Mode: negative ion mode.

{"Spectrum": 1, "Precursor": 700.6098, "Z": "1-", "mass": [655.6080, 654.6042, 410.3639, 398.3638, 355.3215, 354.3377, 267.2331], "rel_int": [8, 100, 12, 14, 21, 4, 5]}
The ion is C41H82NO7-. RT 6.8 min. CE 30.
Fragment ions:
267.2331: C17H31O2-
354.3377: C22H44NO2-
355.3215: C22H43O3-
398.3638: C24H48NO3-
410.3639: C25H48NO3-
654.6042: C40H80NO5- (loss of CH2O2)

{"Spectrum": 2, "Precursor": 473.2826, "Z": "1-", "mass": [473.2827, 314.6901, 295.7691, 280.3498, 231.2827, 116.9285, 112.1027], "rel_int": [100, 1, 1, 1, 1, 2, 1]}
No confident match or formula. RT 6.2 min. CE 30.

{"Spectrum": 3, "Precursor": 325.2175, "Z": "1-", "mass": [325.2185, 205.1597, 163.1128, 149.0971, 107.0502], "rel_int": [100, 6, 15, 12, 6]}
Ion C22H29O2-, likely [M-H]- of C22H30O2; structure open. RT 6.4 min. CE 30.
Fragment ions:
107.0502: C7H7O-
149.0971: C10H13O- (loss of C12H16O)
163.1128: C11H15O- (loss of C11H14O)
205.1597: C14H21O- (loss of C8H8O)
325.2185: C22H29O2- precursor
Chance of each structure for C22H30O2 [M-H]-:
Cc1cc(Cc2cc(C)cc(C(C)(C)C)c2O)c(O)c(C(C)C)c1, p=0.15
2,4-ditert-butyl-6-[(2-hydroxy-5-methylphenyl)methyl]phenol, Cc1ccc(O)c(Cc2cc(C(C)(C)C)cc(C(C)(C)C)c2O)c1, p=0.06
2,6-ditert-butyl-4-[(2-hydroxy-5-methylphenyl)methyl]phenol, Cc1ccc(O)c(Cc2cc(C(C)(C)C)c(O)c(C(C)(C)C)c2)c1, p=0.03
none of these, p=0.76

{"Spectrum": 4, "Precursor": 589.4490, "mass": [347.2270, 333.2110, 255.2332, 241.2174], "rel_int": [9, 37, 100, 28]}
Not annotated. RT 7.3 min. CE 30.

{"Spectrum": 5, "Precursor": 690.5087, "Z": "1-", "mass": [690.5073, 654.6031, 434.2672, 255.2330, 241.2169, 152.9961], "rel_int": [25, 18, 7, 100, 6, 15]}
The ion is C37H73NO8P-. Likely class: Glycerophospholipids. RT 6.3 min. CE 30.
Fragment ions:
152.9961: C3H6O5P-
241.2169: C15H29O2-
255.2330: C16H31O2-
434.2672: C21H41NO6P-
690.5073: C37H73NO8P- precursor

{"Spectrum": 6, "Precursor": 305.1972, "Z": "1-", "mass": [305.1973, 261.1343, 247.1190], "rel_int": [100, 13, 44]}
The ion is C15H29O6-. This ion alone may not settle the call. RT 6.5 min. CE 30.
Fragment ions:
247.1190: C11H19O6- (loss of C4H10)
261.1343: C12H21O6- (loss of C3H8)
305.1973: C15H29O6- precursor

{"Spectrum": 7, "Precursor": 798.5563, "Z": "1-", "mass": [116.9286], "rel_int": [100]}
Not annotated. RT 6.9 min. CE 30.

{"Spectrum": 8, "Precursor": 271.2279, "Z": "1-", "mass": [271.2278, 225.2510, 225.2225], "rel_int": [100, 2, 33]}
The ion is C16H31O3-. Likely class: Fatty Acyls. RT 6.6 min. CE 30.
Fragment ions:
225.2225: C15H29O- (loss of CH2O2)
271.2278: C16H31O3- precursor

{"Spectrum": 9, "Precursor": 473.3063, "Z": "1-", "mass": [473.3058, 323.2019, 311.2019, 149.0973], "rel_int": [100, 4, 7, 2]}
The ion is C32H41O3-. RT 7.1 min. CE 30.
Fragment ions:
149.0973: C10H13O-
311.2019: C21H27O2- (loss of C11H14O)
323.2019: C22H27O2- (loss of C10H14O)
473.3058: C32H41O3- precursor

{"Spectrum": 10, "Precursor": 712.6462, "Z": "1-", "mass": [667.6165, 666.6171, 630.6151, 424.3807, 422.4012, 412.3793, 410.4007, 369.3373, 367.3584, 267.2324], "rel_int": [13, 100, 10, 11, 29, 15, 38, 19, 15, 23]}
[M+HCOO]- of Cer 42:0;O3, C42H85NO4. RT 6.8 min. CE 30.
Fragment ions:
267.2324: C17H31O2-
367.3584: C24H47O2-
369.3373: C23H45O3-
410.4007: C26H52NO2-
412.3793: C25H50NO3-
422.4012: C27H52NO2-
424.3807: C26H50NO3-

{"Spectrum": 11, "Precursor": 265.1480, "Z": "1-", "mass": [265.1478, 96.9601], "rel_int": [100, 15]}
[M-H]- of C12H26O4S: Dodecyl sulfate, CCCCCCCCCCCCOS(=O)(=O)O, or an isomer much like it. Likely class: Organic sulfuric acids and derivatives. RT 7.3 min. CE 30.
Fragment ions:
96.9601: HO4S- (loss of C12H24)
265.1478: C12H25O4S- precursor
Chance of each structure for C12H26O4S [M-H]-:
Dodecyl sulfate, CCCCCCCCCCCCOS(=O)(=O)O, p=0.91
none of these, p=0.09

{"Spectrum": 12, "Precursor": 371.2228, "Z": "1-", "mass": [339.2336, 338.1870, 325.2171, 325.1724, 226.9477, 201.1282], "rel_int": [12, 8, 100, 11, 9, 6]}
The ion is C23H31O4-. RT 6.2 min. CE 30.
Fragment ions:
201.1282: C14H17O- (loss of C9H14O3)
325.2171: C22H29O2- (loss of CH2O2)

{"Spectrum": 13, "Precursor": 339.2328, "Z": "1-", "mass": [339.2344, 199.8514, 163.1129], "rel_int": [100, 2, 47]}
Ion C23H31O2-, likely [M-H]- of C23H32O2; structure open. Likely class: Benzene and substituted derivatives. RT 6.7 min. CE 30.
Fragment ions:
163.1129: C11H15O- (loss of C12H16O)
339.2344: C23H31O2- precursor
Chance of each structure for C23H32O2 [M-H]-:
2,2`-Methylenebis(6-tert-butyl-p-cresol), Cc1cc(Cc2cc(C)cc(C(C)(C)C)c2O)c(O)c(C(C)(C)C)c1, p=0.43
Cc1ccc(Cc2ccc(C)c(C(C)(C)C)c2O)c(O)c1C(C)(C)C, p=0.05
Cc1cc(O)c(C(C)(C)C)cc1Cc1cc(C(C)(C)C)c(O)cc1C, p=0.03
none of these, p=0.49

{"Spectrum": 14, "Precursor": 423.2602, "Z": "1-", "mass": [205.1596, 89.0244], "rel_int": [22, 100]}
Level 4: C20H39O9-. RT 7.0 min. CE 30.
Fragment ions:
89.0244: C3H5O3-
205.1596: C14H21O-

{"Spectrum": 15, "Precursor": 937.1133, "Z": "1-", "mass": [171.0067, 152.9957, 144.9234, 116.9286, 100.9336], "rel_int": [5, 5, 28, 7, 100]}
Unassigned. RT 6.6 min. CE 30.

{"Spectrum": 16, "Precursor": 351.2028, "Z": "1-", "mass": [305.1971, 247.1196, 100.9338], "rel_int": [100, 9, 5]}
The ion is C16H31O8-. RT 6.5 min. CE 30.
Fragment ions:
247.1196: C11H19O6- (loss of C5H12O2)
305.1971: C15H29O6- (loss of CH2O2)

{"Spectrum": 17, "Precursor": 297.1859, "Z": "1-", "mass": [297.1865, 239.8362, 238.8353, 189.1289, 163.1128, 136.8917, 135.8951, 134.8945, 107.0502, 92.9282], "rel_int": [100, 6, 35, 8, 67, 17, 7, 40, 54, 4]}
Ion C20H25O2-, likely [M-H]- of C20H26O2; structure open. Likely class: Benzene and substituted derivatives. RT 6.1 min. CE 30.
Fragment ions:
107.0502: C7H7O- (loss of C13H18O)
163.1128: C11H15O- (loss of C9H10O)
189.1289: C13H17O- (loss of C7H8O)
297.1865: C20H25O2- precursor

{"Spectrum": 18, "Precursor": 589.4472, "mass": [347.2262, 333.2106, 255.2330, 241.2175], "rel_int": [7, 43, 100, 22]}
Not annotated. RT 6.2 min. CE 30.

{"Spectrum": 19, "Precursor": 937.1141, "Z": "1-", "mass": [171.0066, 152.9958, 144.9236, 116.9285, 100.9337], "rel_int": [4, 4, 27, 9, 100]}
No annotation. RT 6.4 min. CE 30.

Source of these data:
Organism or sample type: Lacticaseibacillus casei
Mass spectrometer: Thermo Orbitrap Exploris 120
Material: bacterial cells
Treatment: hydrogen peroxide oxidative stress
Dose: 1.5 mM
Medium: MRS
Time: 2 hours
Genotype: wild type
Method: negative ion mode, reversed phase
Study: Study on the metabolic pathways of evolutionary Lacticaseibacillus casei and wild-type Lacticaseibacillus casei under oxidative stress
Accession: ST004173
